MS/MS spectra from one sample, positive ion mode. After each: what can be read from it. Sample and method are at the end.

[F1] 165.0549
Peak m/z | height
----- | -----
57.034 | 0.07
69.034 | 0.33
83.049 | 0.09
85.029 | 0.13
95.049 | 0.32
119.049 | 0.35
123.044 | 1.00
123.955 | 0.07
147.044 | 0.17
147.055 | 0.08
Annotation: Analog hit: Vanillin | COc1cc(C=O)ccc1O | [M+H]+ | delta +12.0000 | +C. Ion C9H9O3+, neutral C9H8O3. The formula is firmer than the structure. RT = 19 s.
Fragment ions: 147.044: C9H7O2+; 123.044: C7H7O2+; 119.049: C8H7O+; 95.049: C6H7O+; 85.029: C4H5O2+; 83.049: C5H7O+; 69.034: C4H5O+; 57.034: C3H5O+

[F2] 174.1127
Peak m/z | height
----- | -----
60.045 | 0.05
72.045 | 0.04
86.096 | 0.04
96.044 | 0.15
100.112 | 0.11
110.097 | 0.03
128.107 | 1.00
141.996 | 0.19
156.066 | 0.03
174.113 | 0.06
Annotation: The ion is C8H16NO3+. Class: Carboxylic acids and derivatives. RT = 24 s.
Fragment ions: 174.113: C8H16NO3+ (precursor); 128.107: C7H14NO+; 100.112: C6H14N+; 96.044: C5H6NO+; 72.045: C3H6NO+; 60.045: C2H6NO+
Structure candidates for C8H15NO3 [M+H]+, most likely first: CC(C)CC(NCC=O)C(=O)O (in silico), p=14%; something else, p=86%

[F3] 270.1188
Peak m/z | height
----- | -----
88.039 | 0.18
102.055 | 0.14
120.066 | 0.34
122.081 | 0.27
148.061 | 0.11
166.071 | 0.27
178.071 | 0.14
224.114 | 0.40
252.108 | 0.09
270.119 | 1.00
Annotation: Ion C9H20NO8+, likely [M+H]+ of C9H19NO8; structure open. RT = 19 s.
Fragment ions: 270.119: C9H20NO8+ (precursor); 252.108: C9H18NO7+; 224.114: C8H18NO6+; 178.071: C6H12NO5+; 166.071: C5H12NO5+; 148.061: C5H10NO4+; 122.081: C4H12NO3+; 120.066: C4H10NO3+; 102.055: C4H8NO2+; 88.039: C3H6NO2+

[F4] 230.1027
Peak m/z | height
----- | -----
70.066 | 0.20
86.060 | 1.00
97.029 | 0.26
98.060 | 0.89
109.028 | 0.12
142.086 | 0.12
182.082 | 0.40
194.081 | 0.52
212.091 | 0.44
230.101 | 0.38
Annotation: The ion is C10H16NO5+. RT = 22 s.
Fragment ions: 230.101: C10H16NO5+ (precursor); 212.091: C10H14NO4+; 194.081: C10H12NO3+; 182.082: C9H12NO3+; 142.086: C7H12NO2+; 109.028: C6H5O2+; 98.060: C5H8NO+; 97.029: C5H5O2+; 86.060: C4H8NO+; 70.066: C4H8N+

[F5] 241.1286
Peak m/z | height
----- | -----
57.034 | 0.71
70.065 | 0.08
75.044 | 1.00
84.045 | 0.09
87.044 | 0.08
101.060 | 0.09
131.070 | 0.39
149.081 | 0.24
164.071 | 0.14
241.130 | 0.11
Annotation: Ion C9H21O7+, likely [M+H]+ of C9H20O7; structure open. Class: Glycerolipids. RT = 21 s.
Fragment ions: 241.130: C9H21O7+ (precursor); 149.081: C6H13O4+; 131.070: C6H11O3+; 101.060: C5H9O2+; 87.044: C4H7O2+; 75.044: C3H7O2+; 57.034: C3H5O+
Structure candidates for C9H20O7 [M+H]+, most likely first: OCC(O)COCC(O)COCC(O)CO, p=24%; OCC(O)COCC(CO)OCC(O)CO, p=5%; OCC(O)COCC(O)COC(CO)CO, p=5%; OCC(CO)OCC(O)COC(CO)CO, p=4%; OCC(CO)OCC(CO)OC(CO)CO, p=3%; something else, p=59%

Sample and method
Source: Homo sapiens
Acquired on: Q Exactive
Material: skin swab
Data set: Pharm vs Control Skin study
